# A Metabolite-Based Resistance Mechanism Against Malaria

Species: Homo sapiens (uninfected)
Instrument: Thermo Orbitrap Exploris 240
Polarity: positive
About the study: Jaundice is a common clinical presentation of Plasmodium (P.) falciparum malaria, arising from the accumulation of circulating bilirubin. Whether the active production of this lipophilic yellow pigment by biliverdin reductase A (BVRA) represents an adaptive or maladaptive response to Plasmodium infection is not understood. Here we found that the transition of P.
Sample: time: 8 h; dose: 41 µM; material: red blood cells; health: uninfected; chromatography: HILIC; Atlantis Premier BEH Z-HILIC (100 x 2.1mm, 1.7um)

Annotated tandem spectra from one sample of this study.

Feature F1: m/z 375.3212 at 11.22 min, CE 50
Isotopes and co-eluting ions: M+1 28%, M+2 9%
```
    84.0809:100 <C5H10N+>
    86.0967:69 <C5H12N+>
    130.0864:74 <C6H12NO2+>
    130.1102:56
    245.2219:58 <C13H29N2O2+ (loss of C7H14O2)>
    265.1454:60
```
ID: Best ion formula, uncertain: C20H43N2O4+.

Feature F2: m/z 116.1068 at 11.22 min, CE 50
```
    48.0109:7
    69.0877:7
    70.0650:100 <C4H8N+ (loss of C2H6O)>
    72.0808:33 <C4H10N+ (loss of C2H4O)>
    73.0842:13
    98.0963:14 <C6H12N+ (loss of H2O)>
    116.1070:15 <C6H14NO+ precursor>
```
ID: Ion formula C6H14NO+; adduct and structure open.

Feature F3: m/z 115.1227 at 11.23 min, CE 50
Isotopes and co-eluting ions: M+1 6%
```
    44.0494:4 <C2H6N+ (loss of C4H9N)>
    55.0542:25 <C4H7+ (loss of C2H8N2)>
    70.0652:8 <C4H8N+ (loss of C2H7N)>
    72.0807:100 <C4H10N+ (loss of C2H5N)>
    98.0964:7 <C6H12N+ (loss of NH3)>
    115.1230:8 <C6H15N2+ precursor>
```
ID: Likely formula C6H14N2 ([M+H]+, ion C6H15N2+).
Candidates for C6H14N2 [M+H]+, with the chance of each: 2,4,5-trimethylimidazolidine, CC1NC(C)C(C)N1 0.05; 2-methyl-1,3-diazepane, CC1NCCCCN1 0.04; N'-ethenylbutane-1,4-diamine, C=CNCCCCN 0.04; 2-(aziridin-1-yl)-2-methylpropan-1-amine, CC(C)(CN)N1CC1 0.03; other 0.84

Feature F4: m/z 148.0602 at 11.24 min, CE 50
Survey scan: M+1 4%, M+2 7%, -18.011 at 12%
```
    41.9414:8
    56.0493:14 <C3H6N+ (loss of C2H4O4)>
    84.0441:100 <C4H6NO+ (loss of CH2O2 + H2O)>
    102.0550:17 <C4H8NO2+ (loss of CH2O2)>
    119.8789:7
    130.0499:17 <C5H8NO3+ (loss of H2O)>
```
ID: C5H9NO4, seen as [M+H]+; assigned to glutamic acid, NC(CCC(=O)O)C(=O)O. Likely class: Carboxylic acids and derivatives.
Candidates for C5H9NO4 [M+H]+, with the chance of each: glutamic acid, NC(CCC(=O)O)C(=O)O 0.92; other 0.08

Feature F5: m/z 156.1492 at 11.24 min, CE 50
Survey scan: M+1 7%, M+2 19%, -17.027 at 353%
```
    47.9053:26
    67.0650:31
    70.0649:36 <C4H8N+ (loss of C4H10N2)>
    95.9844:32
    113.1076:100 <C6H13N2+ (loss of C2H5N)>
```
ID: Likely formula C8H17N3 ([M+H]+, ion C8H18N3+).
Candidates for C8H17N3 [M+H]+, with the chance of each: 1-[2-(aziridin-1-yl)ethyl]piperazine, C1CN(CCN2CC2)CCN1 0.28; other 0.72

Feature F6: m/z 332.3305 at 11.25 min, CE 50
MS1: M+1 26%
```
    58.0650:37 <C3H8N+>
    91.0541:100 <C7H7+>
    240.2683:22 <C16H34N+ (loss of C7H8)>
    332.3310:71 <C23H42N+ precursor>
```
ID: Ion formula C23H42N+; adduct and structure open. Likely class: Benzene and substituted derivatives.

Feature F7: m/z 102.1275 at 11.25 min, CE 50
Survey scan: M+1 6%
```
    46.0649:7 <C2H8N+ (loss of C4H8)>
    58.0648:6 <C3H8N+ (loss of C3H8)>
    74.0962:12 <C4H12N+ (loss of C2H4)>
    79.0471:3
    80.9004:3
    102.1276:100 <C6H16N+ precursor>
```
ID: Ion formula C6H16N+; adduct and structure open. Likely class: Organonitrogen compounds.

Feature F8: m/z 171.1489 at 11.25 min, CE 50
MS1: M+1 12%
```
    46.0651:68 <C2H8N+ (loss of C7H11NO)>
    49.0097:19
    49.0382:17
    55.0544:20 <C4H7+ (loss of C5H12N2O)>
    72.0442:100 <C3H6NO+ (loss of C6H13N)>
    89.0711:45 <C3H9N2O+ (loss of C6H10)>
    100.0757:58 <C5H10NO+ (loss of C4H9N)>
    171.1493:42 <C9H19N2O+ precursor>
```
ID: Ion formula C9H19N2O+; adduct and structure open. Likely class: Organic carbonic acids and derivatives.

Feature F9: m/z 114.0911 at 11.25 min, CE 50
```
    43.0178:7 <C2H3O+ (loss of C4H9N)>
    44.0494:100 <C2H6N+ (loss of C4H6O)>
    58.0651:5 <C3H8N+ (loss of C3H4O)>
    72.0806:21 <C4H10N+ (loss of C2H2O)>
    86.0602:8 <C4H8NO+ (loss of C2H4)>
    86.0714:5
    114.0912:25 <C6H12NO+ precursor>
```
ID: Ion formula C6H12NO+; adduct and structure open.

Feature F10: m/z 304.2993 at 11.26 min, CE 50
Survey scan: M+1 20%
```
    58.0650:40 <C3H8N+>
    91.0541:100 <C7H7+>
    212.2370:24 <C14H30N+ (loss of C7H8)>
    304.2995:75 <C21H38N+ precursor>
```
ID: Benzododecinium, CCCCCCCCCCCC[N+](C)(C)Cc1ccccc1 or a close isomer (C21H38N, [M]+). Likely class: Benzene and substituted derivatives.
Candidates for C21H38N [M]+, with the chance of each: Benzododecinium, CCCCCCCCCCCC[N+](C)(C)Cc1ccccc1 0.97; other 0.03

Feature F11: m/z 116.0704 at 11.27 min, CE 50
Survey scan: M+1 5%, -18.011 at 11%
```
    42.9932:5
    70.0651:100 <C4H8N+ pyrrolinium (proline/pyrrolidine immonium)>
    72.0757:7
    72.0805:36 <C4H10N+ (loss of CO2)>
    73.0838:11
    98.0964:14
    116.0705:30 <C5H10NO2+ precursor>
```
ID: C5H9NO2, seen as [M+H]+; assigned to Proline, O=C(O)C1CCCN1. Likely class: Carboxylic acids and derivatives.
Candidates for C5H9NO2 [M+H]+, with the chance of each: Proline, O=C(O)C1CCCN1 0.94; other 0.06

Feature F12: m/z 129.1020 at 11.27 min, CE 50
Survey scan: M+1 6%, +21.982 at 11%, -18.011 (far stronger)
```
    41.0407:11
    42.9171:10
    83.0604:11 <C4H7N2+ (loss of C2H6O)>
    112.1000:52
    112.1124:14
    129.1020:100 <C6H13N2O+ precursor>
```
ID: Ion formula C6H13N2O+; adduct and structure open.
Candidates for C6H12N2O [M+H]+, with the chance of each: N-(3,4,5,6-tetrahydro-2H-azepin-7-yl)hydroxylamine, ONC1=NCCCCC1 0.28; other 0.72

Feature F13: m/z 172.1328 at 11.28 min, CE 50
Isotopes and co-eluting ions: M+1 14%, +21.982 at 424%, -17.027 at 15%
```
    67.0543:100 <C5H7+ (loss of C4H11NO2)>
    99.8865:58
    109.1014:72 <C8H13+ (loss of CH5NO2)>
    148.0267:55
```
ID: Ion formula C9H18NO2+; adduct and structure open.

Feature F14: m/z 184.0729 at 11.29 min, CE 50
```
    48.9081:20
    72.0809:100 <C4H10N+ (loss of CH5O4P)>
    86.0965:38 <C5H12N+ (loss of H3PO4)>
    98.0963:30
    113.1068:53
```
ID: Ion formula C5H15NO4P+; adduct and structure open. Likely class: Organic phosphoric acids and derivatives.

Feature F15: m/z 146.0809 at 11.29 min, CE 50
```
    55.0540:6 <C4H7+ (loss of C2H5NO3)>
    58.0651:14 <C3H8N+ (loss of C3H4O3)>
    72.0807:100 <C4H10N+ (loss of C2H2O3)>
    82.0648:7 <C5H8N+ (loss of CH2O2 + H2O)>
    84.0805:7 <C5H10N+ (loss of CH2O3)>
    86.0966:8
    100.0756:7 <C5H10NO+ (loss of CH2O2)>
    112.1121:21
    112.8889:7
    120.1157:7
```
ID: Likely formula C6H11NO3 ([M+H]+, ion C6H12NO3+). Likely class: Carboxylic acids and derivatives.

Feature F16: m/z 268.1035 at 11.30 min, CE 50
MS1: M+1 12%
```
    131.9973:10
    136.0617:100 <C5H6N5+ (loss of C5H8O4)>
    179.8273:9
    199.8783:9
```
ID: Ion formula C10H14N5O4+; adduct and structure open.
Candidates for C10H13N5O4 [M+H]+, with the chance of each: 2-(hydroxymethyl)-5-(2-imino-1H-purin-9-yl)oxolane-3,4-diol, N=c1nc2c(c[nH]1)ncn2C1OC(CO)C(O)C1O 0.15; Adenosine, Nc1ncnc2c1ncn2C1OC(CO)C(O)C1O 0.05; 2-(6-aminopurin-9-yl)oxane-3,4,5-triol, Nc1ncnc2c1ncn2C1OCC(O)C(O)C1O 0.04; other 0.76

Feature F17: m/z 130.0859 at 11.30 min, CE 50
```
    41.0386:20 <C3H5+ (loss of C3H7NO2)>
    57.0698:100 <C4H9+ (loss of C2H3NO2)>
    74.0965:49 <C4H12N+ (loss of C2O2)>
    84.0444:22 <C4H6NO+ (loss of C2H6O)>
    84.0805:40 <C5H10N+ (loss of CH2O2)>
    85.1031:9
    130.0861:17 <C6H12NO2+ precursor>
```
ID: Likely formula C6H11NO2 ([M+H]+, ion C6H12NO2+).
Candidates for C6H11NO2 [M+H]+, with the chance of each: Pipecolic acid, O=C(O)C1CCCCN1 0.36; N-(2-methylpropyl)-2-oxoacetamide, CC(C)CNC(=O)C=O 0.04; other 0.60

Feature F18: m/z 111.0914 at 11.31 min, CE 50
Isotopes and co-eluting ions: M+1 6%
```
    42.0338:1 <C2H4N+ (loss of C4H7N)>
    43.0541:1 <C3H7+ (loss of C3H4N2)>
    70.0650:17 <C4H8N+ (loss of C2H3N)>
    111.0916:100 <C6H11N2+ precursor>
```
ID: Ion formula C6H11N2+; adduct and structure open.

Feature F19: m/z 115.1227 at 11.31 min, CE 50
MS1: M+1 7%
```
    55.0542:20 <C4H7+ (loss of C2H8N2)>
    70.0653:7 <C4H8N+ (loss of C2H7N)>
    72.0807:100 <C4H10N+ (loss of C2H5N)>
    98.0965:5 <C6H12N+ (loss of NH3)>
    115.1231:6 <C6H15N2+ precursor>
```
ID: Likely formula C6H14N2 ([M+H]+, ion C6H15N2+).
Candidates for C6H14N2 [M+H]+, with the chance of each: 2,4,5-trimethylimidazolidine, CC1NC(C)C(C)N1 0.05; 2-methyl-1,3-diazepane, CC1NCCCCN1 0.04; N'-ethenylbutane-1,4-diamine, C=CNCCCCN 0.04; 2-(aziridin-1-yl)-2-methylpropan-1-amine, CC(C)(CN)N1CC1 0.03; other 0.84

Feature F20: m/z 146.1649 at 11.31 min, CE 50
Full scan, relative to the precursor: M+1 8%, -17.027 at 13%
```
    58.0652:14 <C3H8N+ (loss of C4H12N2)>
    59.0301:5
    61.9097:5
    72.0807:100 <C4H10N+ (piece *CCCCN)>
    84.0807:11
    103.1054:5
    112.1122:19
    129.1385:9 <C7H17N2+ (loss of NH3)>
    146.1658:9 <C7H20N3+ precursor>
```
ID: [M+H]+, C7H19N3, C(CCN)CNCCCN, spermidine [level 2]. Class: Organic nitrogen compounds / Organonitrogen compounds.

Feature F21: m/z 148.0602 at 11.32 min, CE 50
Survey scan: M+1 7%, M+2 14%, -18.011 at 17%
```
    51.9583:9
    63.0637:9
    84.0442:100 <C4H6NO+ (loss of CH2O2 + H2O)>
    102.0553:16 <C4H8NO2+ (loss of CH2O2)>
    130.0501:9 <C5H8NO3+ (loss of H2O)>
```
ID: C5H9NO4, seen as [M+H]+; assigned to glutamic acid, NC(CCC(=O)O)C(=O)O. Likely class: Carboxylic acids and derivatives.
Candidates for C5H9NO4 [M+H]+, with the chance of each: glutamic acid, NC(CCC(=O)O)C(=O)O 0.92; other 0.08

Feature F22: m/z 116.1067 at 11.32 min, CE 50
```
    70.0650:100 <C4H8N+ (loss of C2H6O)>
    72.0806:27 <C4H10N+ (loss of C2H4O)>
    73.0839:9
    76.9773:6
    98.0815:5
    98.0965:13 <C6H12N+ (loss of H2O)>
    116.1070:12 <C6H14NO+ precursor>
```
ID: Ion formula C6H14NO+; adduct and structure open.

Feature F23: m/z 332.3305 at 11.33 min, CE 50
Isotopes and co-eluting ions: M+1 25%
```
    58.0650:38 <C3H8N+>
    91.0541:100 <C7H7+>
    240.2682:26 <C16H34N+ (loss of C7H8)>
    332.3309:74 <C23H42N+ precursor>
```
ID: Ion formula C23H42N+; adduct and structure open. Likely class: Benzene and substituted derivatives.

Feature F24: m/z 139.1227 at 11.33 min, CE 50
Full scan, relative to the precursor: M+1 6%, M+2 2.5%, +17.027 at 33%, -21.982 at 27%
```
    70.0650:7 <C4H8N+ (loss of C4H7N)>
    76.9836:3
    92.1101:12
    98.0964:9 <C6H12N+ (loss of C2H3N)>
    111.0917:13 <C6H11N2+ (loss of C2H4)>
    121.0389:6
    139.1229:100 <C8H15N2+ precursor>
```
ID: Ion formula C8H15N2+; adduct and structure open.

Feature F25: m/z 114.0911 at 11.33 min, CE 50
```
    44.0494:100 <C2H6N+ (loss of C4H6O)>
    58.0652:8 <C3H8N+ (loss of C3H4O)>
    72.0809:25 <C4H10N+ (loss of C2H2O)>
    86.0601:8 <C4H8NO+ (loss of C2H4)>
    86.0712:10
    114.0913:22 <C6H12NO+ precursor>
```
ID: Ion formula C6H12NO+; adduct and structure open.

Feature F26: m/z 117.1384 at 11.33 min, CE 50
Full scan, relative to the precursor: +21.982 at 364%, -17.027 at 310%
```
    55.0544:25 <C4H7+ (loss of C2H10N2)>
    58.0652:57 <C3H8N+ (loss of C3H9N)>
    72.0809:42 <C4H10N+ (loss of C2H7N)>
    100.1120:100 <C6H14N+ (loss of NH3)>
```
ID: Likely formula C6H16N2 ([M+H]+, ion C6H17N2+). Likely class: Organonitrogen compounds.

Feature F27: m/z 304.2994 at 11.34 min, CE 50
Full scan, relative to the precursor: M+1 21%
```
    58.0650:31 <C3H8N+>
    91.0541:100 <C7H7+>
    212.2375:20 <C14H30N+ (loss of C7H8)>
    304.2992:51 <C21H38N+ precursor>
```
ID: Ion formula C21H38N+; adduct and structure open. Likely class: Benzene and substituted derivatives.

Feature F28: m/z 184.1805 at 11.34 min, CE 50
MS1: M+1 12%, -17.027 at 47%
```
    70.0648:31 <C4H8N+ (loss of C6H14N2)>
    72.0809:100 <C4H10N+ (loss of C6H12N2)>
    86.0967:30 <C5H12N+ (loss of C5H10N2)>
    103.1036:29
    113.1073:59 <C6H13N2+ (loss of C4H9N)>
```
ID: Likely formula C10H21N3 ([M+H]+, ion C10H22N3+).
Candidates for C10H21N3 [M+H]+, with the chance of each: CN(C)CCN(C)C1C=CNCC1 (in silico) 0.10; other 0.90

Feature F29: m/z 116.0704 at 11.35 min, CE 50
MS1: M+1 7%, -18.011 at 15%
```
    70.0650:100 <C4H8N+ pyrrolinium (proline/pyrrolidine immonium)>
    72.0808:33 <C4H10N+ (loss of CO2)>
    73.0843:6
    98.0964:17
    116.0707:24 <C5H10NO2+ precursor>
```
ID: C5H9NO2, seen as [M+H]+; assigned to Proline, O=C(O)C1CCCN1. Likely class: Carboxylic acids and derivatives.
Candidates for C5H9NO2 [M+H]+, with the chance of each: Proline, O=C(O)C1CCCN1 0.95; other 0.05

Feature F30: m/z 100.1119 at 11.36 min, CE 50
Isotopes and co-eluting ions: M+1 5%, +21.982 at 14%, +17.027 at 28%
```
    55.0543:17 <C4H7+ (loss of C2H7N)>
    83.0853:6 <C6H11+ (loss of NH3)>
    100.1119:100 <C6H14N+ precursor>
```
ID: Ion formula C6H14N+; adduct and structure open.
